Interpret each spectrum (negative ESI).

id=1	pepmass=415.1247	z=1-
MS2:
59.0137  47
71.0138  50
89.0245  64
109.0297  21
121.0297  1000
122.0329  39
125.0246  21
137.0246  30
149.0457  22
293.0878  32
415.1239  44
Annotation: Likely formula C18H24O11 ([M-H]-, ion C18H23O11-). Likely class: Organooxygen compounds. Estimated probability 0.96. CE 27.5.
Possible structures for C18H24O11 [M-H]- (probability): 10% Paeonicluside, O=Cc1ccccc1OC1OC(COC2OCC(O)C(O)C2O)C(O)C(O)C1O; 4% O=C(OC1OC(COC2OCC(O)C(O)C2O)C(O)C(O)C1O)c1ccccc1; 86% other
Peak formulas, by exact mass: 59.0137 = C2H3O2-; 71.0138 = C3H3O2-; 89.0245 = C3H5O3-; 121.0297 = C7H5O2-; 415.1239 = precursor

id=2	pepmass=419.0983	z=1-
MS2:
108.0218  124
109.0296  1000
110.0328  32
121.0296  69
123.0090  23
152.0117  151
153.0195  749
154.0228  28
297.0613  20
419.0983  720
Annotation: Likely formula C20H20O10 ([M-H]-, ion C20H19O10-). Estimated probability 0.99. CE 27.5.
Peak formulas, by exact mass: 108.0218 = C6H4O2-•; 109.0296 = C6H5O2-; 121.0296 = C7H5O2-; 152.0117 = C7H4O4-•; 153.0195 = C7H5O4-; 419.0983 = precursor

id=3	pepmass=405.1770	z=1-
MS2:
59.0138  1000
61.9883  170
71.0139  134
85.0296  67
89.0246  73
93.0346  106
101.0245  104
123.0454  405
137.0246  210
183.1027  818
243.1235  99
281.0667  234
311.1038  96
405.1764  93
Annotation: The ion is C18H29O10-. Estimated probability 0.99. CE 27.5.
Peak formulas, by exact mass: 59.0138 = C2H3O2-; 71.0139 = C3H3O2-; 85.0296 = C4H5O2-; 89.0246 = C3H5O3-; 93.0346 = C6H5O-; 101.0245 = C4H5O3-; 123.0454 = C7H7O2-; 137.0246 = C7H5O3-; 183.1027 = C10H15O3-; 243.1235 = C12H19O5-; 405.1764 = precursor

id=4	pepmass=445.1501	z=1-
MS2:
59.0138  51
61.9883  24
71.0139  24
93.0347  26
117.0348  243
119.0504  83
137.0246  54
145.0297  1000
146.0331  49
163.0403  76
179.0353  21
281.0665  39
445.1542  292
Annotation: Likely formula C23H26O9 ([M-H]-, ion C23H25O9-). Likely class: Cinnamic acids and derivatives. Estimated probability 0.95. CE 27.5.
Possible structures for C23H26O9 [M-H]- (probability): 8% Eutigoside a, O=C(C=Cc1ccc(O)cc1)OCC1OC(OCCc2ccc(O)cc2)C(O)C(O)C1O; 8% Osmanthuside A, O=C(C=Cc1ccc(O)cc1)OC1C(CO)OC(OCCc2ccc(O)cc2)C(O)C1O; 84% other
Peak formulas, by exact mass: 59.0138 = C2H3O2-; 117.0348 = C8H5O-; 119.0504 = C8H7O-; 137.0246 = C7H5O3-; 145.0297 = C9H5O2-; 163.0403 = C9H7O3-; 445.1542 = precursor

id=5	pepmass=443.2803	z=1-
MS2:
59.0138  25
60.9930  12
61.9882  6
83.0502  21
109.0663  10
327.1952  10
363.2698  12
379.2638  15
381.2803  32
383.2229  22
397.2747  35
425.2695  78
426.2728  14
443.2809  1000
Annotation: The ion is C27H39O5-. Estimated probability 0.98. CE 27.5.
Peak formulas, by exact mass: 59.0138 = C2H3O2-; 60.9930 = CHO3-; 83.0502 = C5H7O-; 109.0663 = C7H9O-; 363.2698 = C26H35O-; 379.2638 = C26H35O2-; 381.2803 = C26H37O2-; 383.2229 = C24H31O4-; 397.2747 = C26H37O3-; 425.2695 = C27H37O4-; 443.2809 = precursor

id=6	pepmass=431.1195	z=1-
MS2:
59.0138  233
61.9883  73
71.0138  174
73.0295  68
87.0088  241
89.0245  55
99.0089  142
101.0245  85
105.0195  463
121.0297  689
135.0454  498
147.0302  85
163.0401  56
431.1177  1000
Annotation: The ion is C18H23O12-. Estimated probability 0.99. CE 27.5.
Peak formulas, by exact mass: 59.0138 = C2H3O2-; 71.0138 = C3H3O2-; 73.0295 = C3H5O2-; 87.0088 = C3H3O3-; 89.0245 = C3H5O3-; 99.0089 = C4H3O3-; 101.0245 = C4H5O3-; 105.0195 = C3H5O4-; 121.0297 = C7H5O2-; 135.0454 = C8H7O2-; 147.0302 = C5H7O5-; 163.0401 = C9H7O3-; 431.1177 = precursor

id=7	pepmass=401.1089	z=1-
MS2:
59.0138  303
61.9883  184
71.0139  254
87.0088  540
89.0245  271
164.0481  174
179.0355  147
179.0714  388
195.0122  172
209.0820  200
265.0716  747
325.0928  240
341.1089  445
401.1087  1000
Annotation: The ion is C17H21O11-. Estimated probability 1.00. CE 27.5.
Peak formulas, by exact mass: 59.0138 = C2H3O2-; 71.0139 = C3H3O2-; 87.0088 = C3H3O3-; 89.0245 = C3H5O3-; 164.0481 = C9H8O3-•; 179.0355 = C9H7O4-; 179.0714 = C10H11O3-; 209.0820 = C11H13O4-; 265.0716 = C13H13O6-; 325.0928 = C15H17O8-; 401.1087 = precursor

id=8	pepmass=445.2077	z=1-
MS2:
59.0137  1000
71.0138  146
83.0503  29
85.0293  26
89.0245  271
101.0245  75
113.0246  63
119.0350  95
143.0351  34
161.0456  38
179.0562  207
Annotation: Likely formula C21H34O10 ([M-H]-, ion C21H33O10-). Likely class: Prenol lipids. Estimated probability 0.73. CE 27.5.
Possible structures (probability): 5% CC(C=CC1(O)C(C)(C)CC(OC2OC(CO)C(O)C(O)C2O)CC1(C)O)=CC(=O)O as [M-H]-; 4% CC(=O)C=CC=C1C(C)(C)CC(OC2OC(CO)C(O)C(O)C2O)CC1(C)O as [M+HCOO]-; 3% CC(=CCC(COC1OC(CO)C(O)C(O)C1O)C(C)C(=O)O)CC1CC(C)C(=O)O1 as [M-H]-; 88% other
Peak formulas, by exact mass: 59.0137 = C2H3O2-; 71.0138 = C3H3O2-; 89.0245 = C3H5O3-; 101.0245 = C4H5O3-; 113.0246 = C5H5O3-; 119.0350 = C4H7O4-; 179.0562 = C6H11O6-

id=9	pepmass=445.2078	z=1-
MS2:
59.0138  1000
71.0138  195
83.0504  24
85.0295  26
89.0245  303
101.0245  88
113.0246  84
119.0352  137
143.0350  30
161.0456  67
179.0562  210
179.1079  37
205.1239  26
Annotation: Likely formula C21H34O10 ([M-H]-, ion C21H33O10-). Likely class: Prenol lipids. Estimated probability 0.73. CE 27.5.
Possible structures (probability): 5% CC(C=CC1(O)C(C)(C)CC(OC2OC(CO)C(O)C(O)C2O)CC1(C)O)=CC(=O)O as [M-H]-; 4% CC(=O)C=CC=C1C(C)(C)CC(OC2OC(CO)C(O)C(O)C2O)CC1(C)O as [M+HCOO]-; 3% CC(=CCC(COC1OC(CO)C(O)C(O)C1O)C(C)C(=O)O)CC1CC(C)C(=O)O1 as [M-H]-; 88% other
Peak formulas, by exact mass: 59.0138 = C2H3O2-; 71.0138 = C3H3O2-; 89.0245 = C3H5O3-; 101.0245 = C4H5O3-; 113.0246 = C5H5O3-; 119.0352 = C4H7O4-; 161.0456 = C6H9O5-; 179.0562 = C6H11O6-

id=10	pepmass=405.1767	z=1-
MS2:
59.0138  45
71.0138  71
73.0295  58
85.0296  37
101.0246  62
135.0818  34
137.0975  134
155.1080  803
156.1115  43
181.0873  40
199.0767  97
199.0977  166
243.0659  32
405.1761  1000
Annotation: The ion is C18H29O10-. Estimated probability 0.97. CE 27.5.
Peak formulas, by exact mass: 59.0138 = C2H3O2-; 71.0138 = C3H3O2-; 73.0295 = C3H5O2-; 85.0296 = C4H5O2-; 101.0246 = C4H5O3-; 135.0818 = C9H11O-; 137.0975 = C9H13O-; 155.1080 = C9H15O2-; 181.0873 = C10H13O3-; 199.0767 = C13H11O2-; 199.0977 = C10H15O4-; 405.1761 = precursor

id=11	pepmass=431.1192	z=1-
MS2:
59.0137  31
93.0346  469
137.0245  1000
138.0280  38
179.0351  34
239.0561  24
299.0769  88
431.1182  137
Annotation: Likely formula C18H24O12 ([M-H]-, ion C18H23O12-). Estimated probability 0.99. CE 27.5.
Possible structures for C18H24O12 [M-H]- (probability): 6% O=C(OC1OC(COC2OCC(O)C(O)C2O)C(O)C(O)C1O)c1ccc(O)cc1 (in silico); 4% O=C(O)c1ccc(OC2OC(COC3OCC(O)(CO)C3O)C(O)C(O)C2O)cc1; 4% Apiosylglucosyl 4-hydroxybenzoate, O=C(OC1OC(COC2OCC(O)(CO)C2O)C(O)C(O)C1O)c1ccc(O)cc1; 3% O=C(O)c1ccc(OC2OC(COC3OCC(O)C(O)C3O)C(O)C(O)C2O)cc1 (in silico); 83% other
Peak formulas, by exact mass: 93.0346 = C6H5O-; 137.0245 = C7H5O3-; 299.0769 = C13H15O8-; 431.1182 = precursor

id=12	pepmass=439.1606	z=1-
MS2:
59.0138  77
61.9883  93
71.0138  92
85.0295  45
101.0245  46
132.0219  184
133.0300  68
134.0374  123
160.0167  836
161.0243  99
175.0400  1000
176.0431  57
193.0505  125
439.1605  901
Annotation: Likely formula C21H28O10 ([M-H]-, ion C21H27O10-). Likely class: Fatty Acyls. Estimated probability 0.97. CE 27.5.
Peak formulas, by exact mass: 59.0138 = C2H3O2-; 71.0138 = C3H3O2-; 85.0295 = C4H5O2-; 101.0245 = C4H5O3-; 133.0300 = C8H5O2-; 134.0374 = C8H6O2-•; 161.0243 = C9H5O3-; 175.0400 = C10H7O3-; 193.0505 = C10H9O4-; 439.1605 = precursor

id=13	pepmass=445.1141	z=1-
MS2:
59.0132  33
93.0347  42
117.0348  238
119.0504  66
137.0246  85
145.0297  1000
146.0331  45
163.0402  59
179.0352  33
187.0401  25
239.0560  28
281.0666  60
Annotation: Likely formula C22H22O10 ([M-H]-, ion C22H21O10-). Likely class: Cinnamic acids and derivatives. Estimated probability 0.99. CE 27.5.
Possible structures for C22H22O10 [M-H]- (probability): 8% O=C(C=Cc1ccc(O)cc1)OC1OC(COC(=O)c2ccc(O)cc2)C(O)C(O)C1O (in silico); 7% O=C(C=Cc1ccc(O)cc1)OC1C(O)OC(COC(=O)c2ccc(O)cc2)C(O)C1O (in silico); 6% O=C(C=Cc1ccc(O)cc1)OCC1OC(OC(=O)c2ccc(O)cc2)C(O)C(O)C1O; 79% other
Peak formulas, by exact mass: 93.0347 = C6H5O-; 117.0348 = C8H5O-; 119.0504 = C8H7O-; 137.0246 = C7H5O3-; 145.0297 = C9H5O2-; 163.0402 = C9H7O3-; 281.0666 = C13H13O7-

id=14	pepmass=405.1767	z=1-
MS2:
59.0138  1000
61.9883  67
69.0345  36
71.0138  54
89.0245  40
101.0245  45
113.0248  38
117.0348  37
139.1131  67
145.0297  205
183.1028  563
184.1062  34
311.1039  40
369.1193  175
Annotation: The ion is C18H29O10-. Estimated probability 0.99. CE 27.5.
Peak formulas, by exact mass: 59.0138 = C2H3O2-; 71.0138 = C3H3O2-; 89.0245 = C3H5O3-; 101.0245 = C4H5O3-; 139.1131 = C9H15O-; 145.0297 = C9H5O2-; 183.1028 = C10H15O3-

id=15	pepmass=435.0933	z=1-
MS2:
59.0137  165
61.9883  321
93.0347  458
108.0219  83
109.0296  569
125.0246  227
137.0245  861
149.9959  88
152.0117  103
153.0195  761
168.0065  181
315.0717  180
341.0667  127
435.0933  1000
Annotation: The ion is C20H19O11-. Estimated probability 1.00. CE 27.5.
Peak formulas, by exact mass: 59.0137 = C2H3O2-; 93.0347 = C6H5O-; 109.0296 = C6H5O2-; 125.0246 = C6H5O3-; 137.0245 = C7H5O3-; 152.0117 = C7H4O4-•; 153.0195 = C7H5O4-; 168.0065 = C7H4O5-•; 315.0717 = C13H15O9-; 341.0667 = C18H13O7-; 435.0933 = precursor

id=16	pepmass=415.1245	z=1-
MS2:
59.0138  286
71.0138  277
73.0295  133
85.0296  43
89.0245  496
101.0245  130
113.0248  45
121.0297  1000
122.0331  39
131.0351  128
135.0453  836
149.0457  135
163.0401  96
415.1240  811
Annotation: Likely formula C18H24O11 ([M-H]-, ion C18H23O11-). Estimated probability 0.98. CE 27.5.
Peak formulas, by exact mass: 59.0138 = C2H3O2-; 71.0138 = C3H3O2-; 73.0295 = C3H5O2-; 85.0296 = C4H5O2-; 89.0245 = C3H5O3-; 101.0245 = C4H5O3-; 113.0248 = C5H5O3-; 121.0297 = C7H5O2-; 131.0351 = C5H7O4-; 135.0453 = C8H7O2-; 149.0457 = C5H9O5-; 163.0401 = C9H7O3-; 415.1240 = precursor

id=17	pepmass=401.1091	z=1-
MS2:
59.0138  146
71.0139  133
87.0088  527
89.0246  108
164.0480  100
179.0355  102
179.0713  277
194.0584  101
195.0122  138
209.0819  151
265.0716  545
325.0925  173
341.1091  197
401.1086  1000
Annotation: The ion is C17H21O11-. Estimated probability 1.00. CE 27.5.
Peak formulas, by exact mass: 59.0138 = C2H3O2-; 71.0139 = C3H3O2-; 87.0088 = C3H3O3-; 89.0246 = C3H5O3-; 164.0480 = C9H8O3-•; 179.0355 = C9H7O4-; 179.0713 = C10H11O3-; 194.0584 = C10H10O4-•; 209.0819 = C11H13O4-; 265.0716 = C13H13O6-; 325.0925 = C15H17O8-; 401.1086 = precursor

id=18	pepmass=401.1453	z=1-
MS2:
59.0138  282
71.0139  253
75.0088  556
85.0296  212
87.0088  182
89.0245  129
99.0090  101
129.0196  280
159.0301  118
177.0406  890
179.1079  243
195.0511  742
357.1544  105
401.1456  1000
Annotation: Likely formula C18H26O10 ([M-H]-, ion C18H25O10-). Estimated probability 1.00. CE 27.5.
Peak formulas, by exact mass: 59.0138 = C2H3O2-; 71.0139 = C3H3O2-; 75.0088 = C2H3O3-; 85.0296 = C4H5O2-; 87.0088 = C3H3O3-; 89.0245 = C3H5O3-; 99.0090 = C4H3O3-; 129.0196 = C5H5O4-; 159.0301 = C6H7O5-; 177.0406 = C6H9O6-; 179.1079 = C11H15O2-; 195.0511 = C6H11O7-; 357.1544 = C17H25O8-; 401.1456 = precursor

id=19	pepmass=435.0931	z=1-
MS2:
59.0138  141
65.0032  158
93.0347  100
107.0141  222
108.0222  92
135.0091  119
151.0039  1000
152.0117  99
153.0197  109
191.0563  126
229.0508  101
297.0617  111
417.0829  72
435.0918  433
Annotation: Likely formula C20H20O11 ([M-H]-, ion C20H19O11-). Estimated probability 0.99. CE 27.5.
Peak formulas, by exact mass: 59.0138 = C2H3O2-; 65.0032 = C4HO-; 93.0347 = C6H5O-; 153.0197 = C7H5O4-; 191.0563 = C7H11O6-; 229.0508 = C13H9O4-; 297.0617 = C13H13O8-; 417.0829 = C20H17O10-; 435.0918 = precursor

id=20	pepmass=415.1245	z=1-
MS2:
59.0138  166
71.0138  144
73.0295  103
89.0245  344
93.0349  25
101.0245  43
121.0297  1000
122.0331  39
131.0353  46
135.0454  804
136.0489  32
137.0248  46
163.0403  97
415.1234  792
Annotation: Likely formula C18H24O11 ([M-H]-, ion C18H23O11-). Estimated probability 0.98. CE 27.5.
Peak formulas, by exact mass: 59.0138 = C2H3O2-; 71.0138 = C3H3O2-; 73.0295 = C3H5O2-; 89.0245 = C3H5O3-; 101.0245 = C4H5O3-; 121.0297 = C7H5O2-; 131.0353 = C5H7O4-; 135.0454 = C8H7O2-; 137.0248 = C7H5O3-; 163.0403 = C9H7O3-; 415.1234 = precursor

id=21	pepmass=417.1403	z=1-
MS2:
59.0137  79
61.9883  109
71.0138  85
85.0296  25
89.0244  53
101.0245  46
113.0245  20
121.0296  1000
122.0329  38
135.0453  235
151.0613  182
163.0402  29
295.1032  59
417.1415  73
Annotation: The ion is C18H25O11-. Estimated probability 0.99. CE 27.5.
Peak formulas, by exact mass: 59.0137 = C2H3O2-; 71.0138 = C3H3O2-; 89.0244 = C3H5O3-; 101.0245 = C4H5O3-; 121.0296 = C7H5O2-; 135.0453 = C8H7O2-; 151.0613 = C5H11O5-; 295.1032 = C11H19O9-; 417.1415 = precursor

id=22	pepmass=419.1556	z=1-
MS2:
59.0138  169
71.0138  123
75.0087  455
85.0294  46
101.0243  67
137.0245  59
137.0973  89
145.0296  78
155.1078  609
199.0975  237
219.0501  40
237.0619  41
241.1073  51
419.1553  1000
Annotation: Likely formula C18H28O11 ([M-H]-, ion C18H27O11-). Estimated probability 0.98. CE 27.5.
Peak formulas, by exact mass: 59.0138 = C2H3O2-; 71.0138 = C3H3O2-; 75.0087 = C2H3O3-; 85.0294 = C4H5O2-; 101.0243 = C4H5O3-; 137.0245 = C7H5O3-; 137.0973 = C9H13O-; 145.0296 = C9H5O2-; 155.1078 = C9H15O2-; 199.0975 = C10H15O4-; 237.0619 = C8H13O8-; 419.1553 = precursor

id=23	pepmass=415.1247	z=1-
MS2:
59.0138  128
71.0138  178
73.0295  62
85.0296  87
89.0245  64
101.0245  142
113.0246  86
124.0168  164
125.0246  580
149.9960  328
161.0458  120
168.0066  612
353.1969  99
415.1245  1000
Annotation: Likely formula C18H24O11 ([M-H]-, ion C18H23O11-). Estimated probability 0.99. CE 27.5.
Peak formulas, by exact mass: 59.0138 = C2H3O2-; 71.0138 = C3H3O2-; 73.0295 = C3H5O2-; 85.0296 = C4H5O2-; 89.0245 = C3H5O3-; 101.0245 = C4H5O3-; 113.0246 = C5H5O3-; 124.0168 = C6H4O3-•; 125.0246 = C6H5O3-; 161.0458 = C6H9O5-; 168.0066 = C7H4O5-•; 415.1245 = precursor

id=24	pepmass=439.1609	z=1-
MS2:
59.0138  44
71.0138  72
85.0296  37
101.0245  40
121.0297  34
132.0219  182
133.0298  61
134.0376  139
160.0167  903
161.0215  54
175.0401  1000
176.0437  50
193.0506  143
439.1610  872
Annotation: Likely formula C21H28O10 ([M-H]-, ion C21H27O10-). Likely class: Fatty Acyls. Estimated probability 0.98. CE 27.5.
Peak formulas, by exact mass: 59.0138 = C2H3O2-; 71.0138 = C3H3O2-; 101.0245 = C4H5O3-; 133.0298 = C8H5O2-; 134.0376 = C8H6O2-•; 175.0401 = C10H7O3-; 193.0506 = C10H9O4-; 439.1610 = precursor

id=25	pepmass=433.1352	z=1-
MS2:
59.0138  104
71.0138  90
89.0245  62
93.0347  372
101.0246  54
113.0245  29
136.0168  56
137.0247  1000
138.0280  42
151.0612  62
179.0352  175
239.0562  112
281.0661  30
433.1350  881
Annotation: The ion is C18H25O12-. Likely class: Fatty Acyls. Estimated probability 1.00. CE 27.5.
Peak formulas, by exact mass: 59.0138 = C2H3O2-; 71.0138 = C3H3O2-; 89.0245 = C3H5O3-; 93.0347 = C6H5O-; 101.0246 = C4H5O3-; 137.0247 = C7H5O3-; 151.0612 = C5H11O5-; 179.0352 = C9H7O4-; 239.0562 = C11H11O6-; 433.1350 = precursor

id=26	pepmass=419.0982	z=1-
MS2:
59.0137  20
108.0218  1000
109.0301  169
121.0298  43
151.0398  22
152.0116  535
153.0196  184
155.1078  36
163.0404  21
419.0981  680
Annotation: Likely formula C20H20O10 ([M-H]-, ion C20H19O10-). Likely class: Organooxygen compounds. Estimated probability 1.00. CE 27.5.
Possible structures for C20H20O10 [M-H]- (probability): 47% O=C(OCC1OC(Oc2ccc(O)c(C(=O)O)c2)C(O)C(O)C1O)c1ccccc1; 53% other
Peak formulas, by exact mass: 108.0218 = C6H4O2-•; 109.0301 = C6H5O2-; 121.0298 = C7H5O2-; 152.0116 = C7H4O4-•; 153.0196 = C7H5O4-; 419.0981 = precursor

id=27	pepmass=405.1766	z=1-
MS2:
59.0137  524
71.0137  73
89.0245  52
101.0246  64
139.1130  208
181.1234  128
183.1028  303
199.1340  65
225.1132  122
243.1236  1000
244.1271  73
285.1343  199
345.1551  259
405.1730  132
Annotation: The ion is C18H29O10-. Estimated probability 1.00. CE 27.5.
Peak formulas, by exact mass: 59.0137 = C2H3O2-; 71.0137 = C3H3O2-; 89.0245 = C3H5O3-; 101.0246 = C4H5O3-; 139.1130 = C9H15O-; 181.1234 = C11H17O2-; 183.1028 = C10H15O3-; 199.1340 = C11H19O3-; 225.1132 = C12H17O4-; 243.1236 = C12H19O5-; 285.1343 = C14H21O6-; 345.1551 = C16H25O8-; 405.1730 = precursor

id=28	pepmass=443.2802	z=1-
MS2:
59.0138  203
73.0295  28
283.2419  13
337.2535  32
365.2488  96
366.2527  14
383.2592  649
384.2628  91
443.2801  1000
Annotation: The ion is C27H39O5-. Estimated probability 0.98. CE 27.5.
Peak formulas, by exact mass: 59.0138 = C2H3O2-; 73.0295 = C3H5O2-; 337.2535 = C24H33O-; 365.2488 = C25H33O2-; 383.2592 = C25H35O3-; 443.2801 = precursor

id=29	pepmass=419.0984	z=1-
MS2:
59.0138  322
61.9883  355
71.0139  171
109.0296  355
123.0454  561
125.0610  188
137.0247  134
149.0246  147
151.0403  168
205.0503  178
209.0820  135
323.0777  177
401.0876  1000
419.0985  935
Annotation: The ion is C20H19O10-. Estimated probability 1.00. CE 27.5.
Peak formulas, by exact mass: 59.0138 = C2H3O2-; 71.0139 = C3H3O2-; 109.0296 = C6H5O2-; 123.0454 = C7H7O2-; 125.0610 = C7H9O2-; 137.0247 = C7H5O3-; 149.0246 = C8H5O3-; 151.0403 = C8H7O3-; 205.0503 = C11H9O4-; 209.0820 = C11H13O4-; 323.0777 = C15H15O8-; 401.0876 = C20H17O9-; 419.0985 = precursor

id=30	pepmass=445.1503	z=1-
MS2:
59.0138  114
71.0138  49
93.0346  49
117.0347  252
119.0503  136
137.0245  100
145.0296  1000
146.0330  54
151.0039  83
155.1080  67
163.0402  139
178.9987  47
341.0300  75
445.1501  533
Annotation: Likely formula C23H26O9 ([M-H]-, ion C23H25O9-). Likely class: Cinnamic acids and derivatives. Estimated probability 0.93. CE 27.5.
Possible structures for C23H26O9 [M-H]- (probability): 8% Eutigoside a, O=C(C=Cc1ccc(O)cc1)OCC1OC(OCCc2ccc(O)cc2)C(O)C(O)C1O; 8% Osmanthuside A, O=C(C=Cc1ccc(O)cc1)OC1C(CO)OC(OCCc2ccc(O)cc2)C(O)C1O; 84% other
Peak formulas, by exact mass: 59.0138 = C2H3O2-; 71.0138 = C3H3O2-; 93.0346 = C6H5O-; 117.0347 = C8H5O-; 119.0503 = C8H7O-; 137.0245 = C7H5O3-; 145.0296 = C9H5O2-; 155.1080 = C9H15O2-; 163.0402 = C9H7O3-; 445.1501 = precursor
